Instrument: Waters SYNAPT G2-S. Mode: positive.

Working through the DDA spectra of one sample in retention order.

{"title": "F1", "precursor": 279.0915, "ce": 15, "z": "1+", "rtSec": 285, "mz_array": [201.0440, 279.0892, 173.0500, 202.0479, 204.9050, 172.8608, 226.1992, 170.8704, 118.9191, 213.8926, 86.0585, 133.0234, 267.1425, 158.8161, 136.8801, 154.0744, 220.8898, 133.0158], "intensity_array": [100, 64, 22, 18, 16, 15, 13, 10, 9, 9, 9, 8, 6, 6, 6, 6, 5, 4], "label": ["C12H10OP+ (*P(=O)(c1ccccc1)c1ccccc1)", "C18H16OP+ (precursor)", "", "", "", "", "", "", "", "", "", "", "", "", "", "", "", ""]}
Triphenylphosphine oxide, O=P(c1ccccc1)(c1ccccc1)c1ccccc1; C18H15OP, [M+H]+. No standard was run. Likely class: Benzene and substituted derivatives. Confidence 1.00.
Ranked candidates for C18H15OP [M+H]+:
- 1.00 Triphenylphosphine oxide, O=P(c1ccccc1)(c1ccccc1)c1ccccc1
- 0.00 none of these

{"title": "F2", "precursor": 279.0919, "ce": 15, "z": "1+", "rtSec": 295, "mz_array": [201.0448, 279.0899, 202.0471, 246.2146, 134.9184, 253.1630, 146.8704, 174.0521, 237.7763, 154.0786, 230.9004, 69.9030, 128.0593, 183.0351, 193.9260, 219.0537, 131.9668, 118.9017], "intensity_array": [100, 61, 18, 10, 9, 8, 8, 8, 6, 6, 5, 5, 5, 4, 4, 4, 4, 4], "label": ["C12H10OP+", "C18H16OP+ (precursor)", "", "", "", "", "", "", "", "", "", "", "", "", "", "", "", ""]}
Ion C18H16OP+, likely [M+H]+ of C18H15OP; structure open. Likely class: Benzene and substituted derivatives. Confidence 0.94.
Ranked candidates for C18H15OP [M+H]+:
- 0.10 Triphenylphosphine oxide, O=P(c1ccccc1)(c1ccccc1)c1ccccc1
- 0.90 none of these

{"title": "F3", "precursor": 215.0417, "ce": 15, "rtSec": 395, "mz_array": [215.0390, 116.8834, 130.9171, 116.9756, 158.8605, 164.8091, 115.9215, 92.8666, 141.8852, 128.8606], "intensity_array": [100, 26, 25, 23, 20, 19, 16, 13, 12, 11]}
Not annotated.

{"title": "F4", "precursor": 186.2213, "ce": 15, "z": "1+", "rtSec": 475, "mz_array": [186.2211, 130.1599, 67.9593, 128.1426, 131.1628, 100.9566, 128.1465, 94.8831, 74.0972, 136.0654, 131.1376], "intensity_array": [100, 44, 8, 7, 6, 2, 2, 2, 1, 1, 1], "label": ["C12H28N+ (precursor)", "C8H20N+", "", "C8H18N+", "", "", "", "", "", "", ""]}
Ion formula C12H28N+; adduct and structure open. Confidence 0.92.

{"title": "F5", "precursor": 186.2215, "ce": 15, "z": "1+", "rtSec": 477, "mz_array": [186.2214, 130.1595, 74.0960, 128.1419, 131.1615, 57.0717, 132.1694, 140.0124], "intensity_array": [100, 26, 5, 4, 2, 2, 1, 1], "label": ["C12H28N+ (precursor)", "C8H20N+", "C4H12N+", "C8H18N+", "", "", "", ""]}
Ion formula C12H28N+; adduct and structure open. Confidence 0.99.

{"title": "F6", "precursor": 186.2214, "ce": 15, "z": "1+", "rtSec": 482, "mz_array": [186.2223, 130.1593, 128.1416, 147.1043, 74.0972, 131.1606], "intensity_array": [100, 30, 7, 5, 2, 2], "label": ["C12H28N+ (precursor)", "C8H20N+", "C8H18N+", "", "C4H12N+", ""]}
Ion formula C12H28N+; adduct and structure open. Confidence 0.92.

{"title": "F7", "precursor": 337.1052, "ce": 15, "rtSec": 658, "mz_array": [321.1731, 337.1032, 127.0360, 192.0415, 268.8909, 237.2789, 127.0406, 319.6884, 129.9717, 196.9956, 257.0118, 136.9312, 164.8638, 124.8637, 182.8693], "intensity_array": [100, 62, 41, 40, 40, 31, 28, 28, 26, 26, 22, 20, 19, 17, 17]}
Unassigned.

{"title": "F8", "precursor": 279.0928, "ce": 15, "z": "1+", "rtSec": 683, "mz_array": [201.0452, 279.0940, 202.0488, 133.0144, 173.0507, 129.0693, 203.0562, 145.0194, 154.0738, 171.8626, 241.0558, 183.0344, 171.0351, 98.9729, 171.8684, 244.7407, 77.0386, 155.8575], "intensity_array": [100, 56, 28, 28, 21, 11, 11, 11, 11, 11, 10, 10, 9, 9, 9, 7, 7, 7], "label": ["C12H10OP+ (*P(=O)(c1ccccc1)c1ccccc1)", "C18H16OP+ (precursor)", "", "", "", "", "", "", "", "", "", "", "", "", "", "", "", ""]}
Triphenylphosphine oxide, O=P(c1ccccc1)(c1ccccc1)c1ccccc1; C18H15OP, [M+H]+. No standard was run. Likely class: Benzene and substituted derivatives. Confidence 1.00.
Ranked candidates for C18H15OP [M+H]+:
- 1.00 Triphenylphosphine oxide, O=P(c1ccccc1)(c1ccccc1)c1ccccc1
- 0.00 none of these

{"title": "F9", "precursor": 279.0930, "ce": 15, "z": "1+", "rtSec": 689, "mz_array": [201.0468, 279.0937, 174.0559, 172.8631, 173.0544, 171.0345, 258.8029, 145.0219, 170.0312, 155.0818, 213.0387, 238.0058, 129.0639, 154.0780, 128.0573, 72.0804, 152.9603, 205.9410], "intensity_array": [100, 81, 20, 15, 15, 13, 10, 9, 8, 8, 7, 7, 7, 7, 6, 6, 6, 6], "label": ["C12H10OP+ (*P(=O)(c1ccccc1)c1ccccc1)", "C18H16OP+ (precursor)", "", "", "", "", "", "", "", "", "", "", "", "", "", "", "", ""]}
Triphenylphosphine oxide, O=P(c1ccccc1)(c1ccccc1)c1ccccc1; C18H15OP, [M+H]+. No standard was run. Confidence 1.00.
Ranked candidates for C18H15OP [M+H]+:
- 1.00 Triphenylphosphine oxide, O=P(c1ccccc1)(c1ccccc1)c1ccccc1
- 0.00 none of these

{"title": "F10", "precursor": 279.0930, "ce": 15, "z": "1+", "rtSec": 692, "mz_array": [201.0460, 279.0938, 241.0655, 171.0356, 183.0331, 187.0239, 173.0492, 173.0536, 145.0204, 202.0499, 95.0038, 141.0719, 213.0359, 209.1811, 183.0388, 117.9590, 152.0616, 165.0695], "intensity_array": [100, 99, 32, 26, 17, 12, 9, 8, 7, 7, 6, 6, 6, 5, 5, 5, 4, 4], "label": ["C12H10OP+ (*P(=O)(c1ccccc1)c1ccccc1)", "C18H16OP+ (precursor)", "", "", "", "", "", "", "", "", "", "", "", "", "", "", "", ""]}
Triphenylphosphine oxide, O=P(c1ccccc1)(c1ccccc1)c1ccccc1; C18H15OP, [M+H]+. No standard was run. Confidence 1.00.
Ranked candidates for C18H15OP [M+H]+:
- 1.00 Triphenylphosphine oxide, O=P(c1ccccc1)(c1ccccc1)c1ccccc1
- 0.00 none of these

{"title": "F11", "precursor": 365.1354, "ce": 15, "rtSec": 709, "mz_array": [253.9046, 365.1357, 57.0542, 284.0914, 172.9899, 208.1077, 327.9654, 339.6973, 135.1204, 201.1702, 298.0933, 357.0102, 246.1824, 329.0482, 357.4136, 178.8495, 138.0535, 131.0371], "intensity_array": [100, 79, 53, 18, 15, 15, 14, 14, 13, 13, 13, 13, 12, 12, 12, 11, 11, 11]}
Not annotated.

{"title": "F12", "precursor": 279.0924, "ce": 15, "z": "1+", "rtSec": 739, "mz_array": [201.0460, 279.0894, 279.0957, 149.0238, 173.0515, 105.0701, 121.0308, 129.0716, 133.0210, 167.0324, 171.0331, 154.0771, 202.0500, 205.1044, 237.1349, 119.0849, 121.0992, 216.0951], "intensity_array": [100, 30, 27, 11, 9, 5, 5, 5, 5, 4, 4, 4, 4, 4, 3, 3, 3, 3], "label": ["C12H10OP+ (*P(=O)(c1ccccc1)c1ccccc1)", "C18H16OP+ (precursor)", "", "", "", "", "", "", "", "", "", "", "", "", "", "", "", ""]}
Triphenylphosphine oxide, O=P(c1ccccc1)(c1ccccc1)c1ccccc1; C18H15OP, [M+H]+. No standard was run. Confidence 1.00.
Ranked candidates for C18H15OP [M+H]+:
- 1.00 Triphenylphosphine oxide, O=P(c1ccccc1)(c1ccccc1)c1ccccc1
- 0.00 none of these

{"title": "F13", "precursor": 279.0930, "ce": 15, "z": "1+", "rtSec": 740, "mz_array": [201.0459, 279.0938, 219.0585, 129.0729, 191.0883, 173.0515, 140.9978, 183.0364, 171.0335, 171.0394, 157.0202, 183.9982, 125.0166, 94.0640, 233.1333, 136.0667, 241.0682, 68.9901], "intensity_array": [100, 92, 21, 11, 10, 8, 8, 7, 7, 7, 7, 5, 5, 5, 5, 5, 5, 4], "label": ["C12H10OP+ (*P(=O)(c1ccccc1)c1ccccc1)", "C18H16OP+ (precursor)", "", "", "", "", "", "", "", "", "", "", "", "", "", "", "", ""]}
Triphenylphosphine oxide, O=P(c1ccccc1)(c1ccccc1)c1ccccc1; C18H15OP, [M+H]+. No standard was run. Confidence 0.95.
Ranked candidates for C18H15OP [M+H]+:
- 0.95 Triphenylphosphine oxide, O=P(c1ccccc1)(c1ccccc1)c1ccccc1
- 0.05 none of these

{"title": "F14", "precursor": 618.6143, "ce": 15, "z": "1+", "rtSec": 745, "mz_array": [264.2688, 575.1016, 265.2716, 252.2704, 282.2796, 618.6193, 576.1127, 187.1465, 283.2808, 121.1020, 250.2551, 81.0692, 484.9479, 554.9790, 492.4680, 560.3273, 591.3480, 159.1155], "intensity_array": [100, 30, 16, 15, 10, 9, 7, 5, 5, 5, 5, 4, 4, 4, 4, 4, 3, 3], "label": ["C18H34N+", "", "", "C17H34N+", "C18H36NO+", "C41H80NO2+ (precursor)", "", "C14H19+", "", "C9H13+", "", "C6H9+", "", "", "", "", "", ""]}
Level 3: Cer 18:1;O2/23:0 | C41H81NO3 | [M+H-H2O]+.

{"title": "F15", "precursor": 815.6962, "ce": 15, "z": "1+", "rtSec": 745, "mz_array": [184.0737, 815.6948, 125.0007, 86.0974, 404.3510, 185.0773, 290.2655, 403.1740, 747.4445, 762.5678, 630.5504, 497.7690, 173.0946], "intensity_array": [100, 29, 8, 8, 7, 7, 3, 3, 3, 2, 2, 2, 2], "label": ["", "C47H96N2O6P+ (precursor)", "C2H6O4P+", "C5H12N+", "C26H46NO2+", "", "", "", "", "", "", "", ""]}
Level 3: SM 42:1;O2 | C47H95N2O6P | [M+H]+. Only the total of carbons and double bonds is known.

{"title": "F16", "precursor": 618.6143, "ce": 15, "z": "1+", "rtSec": 746, "mz_array": [264.2688, 575.1011, 576.1057, 265.2715, 282.2782, 618.6118, 252.2688, 250.2534, 253.2694, 265.2659, 313.2771, 354.3743, 261.2192, 264.7697, 510.3838, 449.2583, 540.0289, 600.6171], "intensity_array": [100, 76, 30, 28, 19, 18, 13, 11, 9, 8, 5, 5, 5, 5, 5, 4, 4, 4], "label": ["C18H34N+", "", "", "", "C18H36NO+", "C41H80NO2+ (precursor)", "C17H34N+", "C17H32N+", "", "", "", "C23H48NO+", "C18H29O+", "", "", "", "", ""]}
Fragments are those of a ceramide. Mass fits Cer 18:1;O2/23:0, C41H81NO3, as [M+H-H2O]+.

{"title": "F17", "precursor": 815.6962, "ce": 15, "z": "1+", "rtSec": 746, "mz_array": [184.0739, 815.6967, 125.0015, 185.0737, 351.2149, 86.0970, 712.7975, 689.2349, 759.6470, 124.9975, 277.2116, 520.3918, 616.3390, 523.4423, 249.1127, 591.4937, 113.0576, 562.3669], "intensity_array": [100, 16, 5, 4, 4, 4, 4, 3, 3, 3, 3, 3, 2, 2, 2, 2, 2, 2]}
Lipid: SM 42:1;O2 (C47H95N2O6P, [M+H]+). Sum composition; the individual chains are not resolved.

{"title": "F18", "precursor": 618.6182, "ce": 15, "z": "1+", "rtSec": 747, "mz_array": [264.2685, 575.1025, 265.2725, 618.6171, 250.2523, 252.2686, 282.2779, 95.0867, 576.1118, 576.1013, 600.6056, 123.0427, 282.3296, 355.3762, 411.0627, 253.2717, 149.1327, 203.1786], "intensity_array": [100, 63, 30, 26, 20, 20, 18, 14, 10, 9, 9, 7, 7, 7, 6, 6, 6, 5], "label": ["C18H34N+", "", "", "C41H80NO2+ (precursor)", "C17H32N+", "C17H34N+", "C18H36NO+", "C7H11+", "", "", "C41H78NO+", "C7H7O2+", "", "", "", "", "C11H17+", "C15H23+"]}
ceramide; Cer 18:1;O2/23:0; C41H81NO3; [M+H-H2O]+.

{"title": "F19", "precursor": 279.0935, "ce": 15, "z": "1+", "rtSec": 747, "mz_array": [201.0470, 279.0937, 133.0195, 171.0355, 241.0657, 173.0502, 202.0459, 267.0804, 154.0771, 202.0513, 201.2586, 179.2106, 210.0989, 231.8939, 147.0327, 152.8930, 152.1190, 179.1076], "intensity_array": [100, 62, 12, 12, 10, 9, 6, 6, 6, 5, 5, 5, 5, 4, 4, 4, 4, 3], "label": ["C12H10OP+ (*P(=O)(c1ccccc1)c1ccccc1)", "C18H16OP+ (precursor)", "", "", "", "", "", "", "", "", "", "", "", "", "", "", "", ""]}
Triphenylphosphine oxide, O=P(c1ccccc1)(c1ccccc1)c1ccccc1; C18H15OP, [M+H]+. No standard was run. Likely class: Benzene and substituted derivatives. Confidence 0.92.
Ranked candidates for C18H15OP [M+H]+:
- 0.92 Triphenylphosphine oxide, O=P(c1ccccc1)(c1ccccc1)c1ccccc1
- 0.08 none of these

{"title": "F20", "precursor": 618.6182, "ce": 15, "z": "1+", "rtSec": 748, "mz_array": [264.2684, 265.2697, 575.1000, 618.6165, 252.2674, 576.1071, 282.2774, 283.2905, 412.1795, 250.2546, 137.0090, 218.1987, 494.0089, 250.2498, 82.0664, 173.1296, 556.2075, 195.1503], "intensity_array": [100, 25, 24, 15, 11, 11, 8, 8, 7, 6, 5, 4, 4, 4, 4, 4, 4, 4], "label": ["C18H34N+", "", "", "C41H80NO2+ (precursor)", "C17H34N+", "", "C18H36NO+", "", "", "C17H32N+", "", "", "", "C17H32N+", "", "", "", ""]}
Fragments are those of a ceramide. Mass fits Cer 18:1;O2/23:0, C41H81NO3, as [M+H-H2O]+.

{"title": "F21", "precursor": 618.6182, "ce": 15, "z": "1+", "rtSec": 749, "mz_array": [264.2692, 575.1023, 265.2704, 250.2549, 264.2633, 282.2803, 354.3723, 576.1024, 618.6231, 252.2683, 600.6064, 197.1399, 268.2663, 481.7095, 191.1815, 282.2733, 349.2239, 602.5823], "intensity_array": [100, 37, 29, 27, 24, 22, 16, 13, 11, 10, 9, 8, 8, 8, 8, 7, 7, 6], "label": ["C18H34N+", "", "", "C17H32N+", "", "C18H36NO+", "C23H48NO+", "", "C41H80NO2+ (precursor)", "C17H34N+", "C41H78NO+", "", "", "", "", "", "", "C40H76NO2+"]}
Level 3: Cer 18:1;O2/23:0 | C41H81NO3 | [M+H-H2O]+. Double-bond positions are not determined.

{"title": "F22", "precursor": 618.6182, "ce": 15, "z": "1+", "rtSec": 750, "mz_array": [264.2677, 282.2791, 618.6237, 265.2719, 575.1023, 252.2692, 156.1194, 250.2517, 251.2570, 184.0726, 577.1041, 169.0676, 252.2618, 270.2245, 354.3698, 329.2879, 481.0605, 69.0693], "intensity_array": [100, 23, 22, 17, 16, 12, 12, 7, 6, 6, 5, 5, 4, 4, 4, 4, 4, 4], "label": ["C18H34N+", "C18H36NO+", "", "", "", "C17H34N+", "", "C17H32N+", "", "", "", "", "", "", "", "", "", ""]}
ceramide; Cer 18:1;O2/23:0; C41H81NO3; [M+H-H2O]+. Double-bond positions are not determined.

{"title": "F23", "precursor": 815.6995, "ce": 15, "z": "1+", "rtSec": 751, "mz_array": [184.0739, 815.6979, 125.0004, 185.0758, 175.1310, 604.8115, 86.0964, 715.4081, 590.6594, 631.6210, 175.0565, 414.4872, 681.8656, 797.6948, 389.2661, 674.4738, 796.6506], "intensity_array": [100, 22, 5, 5, 5, 4, 3, 3, 2, 2, 2, 2, 2, 2, 2, 2, 2], "label": ["", "C47H96N2O6P+ (precursor)", "C2H6O4P+", "", "C9H19O3+", "", "", "", "", "", "", "", "", "", "", "", ""]}
[M+H]+ of SM 42:1;O2, C47H95N2O6P (rule-based lipid annotation). Only the total of carbons and double bonds is known.

{"title": "F24", "precursor": 618.6178, "ce": 15, "z": "1+", "rtSec": 751, "mz_array": [264.2672, 575.1006, 265.2722, 282.2776, 618.6227, 250.2496, 576.1087, 250.2561, 600.6049, 252.2691, 269.2279, 265.0280, 107.0843, 195.2381, 432.2460, 524.2456, 286.7241, 122.1054], "intensity_array": [100, 30, 26, 24, 21, 13, 8, 6, 6, 5, 5, 4, 4, 4, 4, 4, 4, 4], "label": ["C18H34N+", "", "", "C18H36NO+", "C41H80NO2+ (precursor)", "C17H32N+", "", "", "C41H78NO+", "C17H34N+", "C20H29+", "", "C8H11+", "", "", "", "", ""]}
Lipid: Cer 18:1;O2/23:0 (C41H81NO3, [M+H-H2O]+).

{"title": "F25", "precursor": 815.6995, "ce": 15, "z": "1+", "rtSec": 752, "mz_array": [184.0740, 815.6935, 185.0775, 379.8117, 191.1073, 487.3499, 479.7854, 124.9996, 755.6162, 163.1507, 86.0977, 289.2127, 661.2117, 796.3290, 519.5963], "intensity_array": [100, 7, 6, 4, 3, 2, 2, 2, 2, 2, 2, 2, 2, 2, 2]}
Fragments are those of a sphingomyelin. Mass fits SM 42:1;O2, C47H95N2O6P, as [M+H]+.

{"title": "F26", "precursor": 618.6178, "ce": 15, "z": "1+", "rtSec": 752, "mz_array": [264.2682, 575.1039, 265.2733, 282.2766, 618.6154, 219.2135, 476.2670, 250.2532, 252.2721, 609.2764, 576.1019, 95.0853, 343.0750, 311.2368, 190.1095, 253.2746, 299.1727, 354.3729], "intensity_array": [100, 36, 29, 27, 19, 17, 13, 11, 8, 7, 5, 5, 5, 4, 4, 3, 3, 3], "label": ["C18H34N+", "", "", "C18H36NO+", "C41H80NO2+ (precursor)", "", "", "C17H32N+", "", "", "", "C7H11+", "", "", "", "", "", ""]}
Fragments are those of a ceramide. Mass fits Cer 18:1;O2/23:0, C41H81NO3, as [M+H-H2O]+.

{"title": "F27", "precursor": 618.6174, "ce": 15, "z": "1+", "rtSec": 754, "mz_array": [264.2685, 618.6180, 265.2722, 576.1017, 282.2772, 250.2534, 252.2700, 355.3715, 600.6050, 123.1202, 481.2010, 575.1020, 605.1749, 582.3266, 95.0850, 568.0584, 163.1516, 281.2394], "intensity_array": [100, 24, 22, 12, 11, 9, 8, 8, 7, 6, 5, 5, 4, 4, 4, 4, 3, 3], "label": ["C18H34N+", "C41H80NO2+ (precursor)", "", "", "C18H36NO+", "C17H32N+", "C17H34N+", "", "C41H78NO+", "", "", "", "", "", "", "", "", ""]}
Cer 18:1;O2/23:0, C41H81NO3, [M+H-H2O]+; ceramide by its class-specific fragments.

{"title": "F28", "precursor": 815.6983, "ce": 15, "z": "1+", "rtSec": 755, "mz_array": [184.0731, 815.6934, 86.0961, 717.4969, 533.3502, 797.5887, 675.4407, 779.3671, 485.9110, 435.2477, 456.8511, 573.4764, 519.3569, 124.9993, 185.0763, 277.2129], "intensity_array": [100, 20, 9, 4, 3, 3, 3, 2, 2, 2, 2, 2, 2, 2, 2, 2], "label": ["", "C47H96N2O6P+ (precursor)", "C5H12N+", "", "", "", "", "", "", "", "", "", "", "", "", ""]}
sphingomyelin; SM 42:1;O2; C47H95N2O6P; [M+H]+. Only the total of carbons and double bonds is known.

{"title": "F29", "precursor": 618.6174, "ce": 15, "z": "1+", "rtSec": 755, "mz_array": [264.2681, 575.1025, 265.2723, 618.6140, 250.2500, 252.2669, 282.2811, 575.0865, 600.6127, 266.2718, 283.2854, 577.1063, 490.3630, 107.0865, 354.3719, 265.2629, 282.2757, 237.1454], "intensity_array": [100, 26, 24, 17, 13, 12, 12, 8, 8, 7, 7, 6, 6, 6, 5, 5, 5, 4], "label": ["C18H34N+", "", "", "C41H80NO2+ (precursor)", "C17H32N+", "C17H34N+", "C18H36NO+", "", "", "", "", "", "", "C8H11+", "C23H48NO+", "", "C18H36NO+", ""]}
Head-group and chain ions give ceramide: Cer 18:1;O2/23:0, C41H81NO3, [M+H-H2O]+. Double-bond positions are not determined.
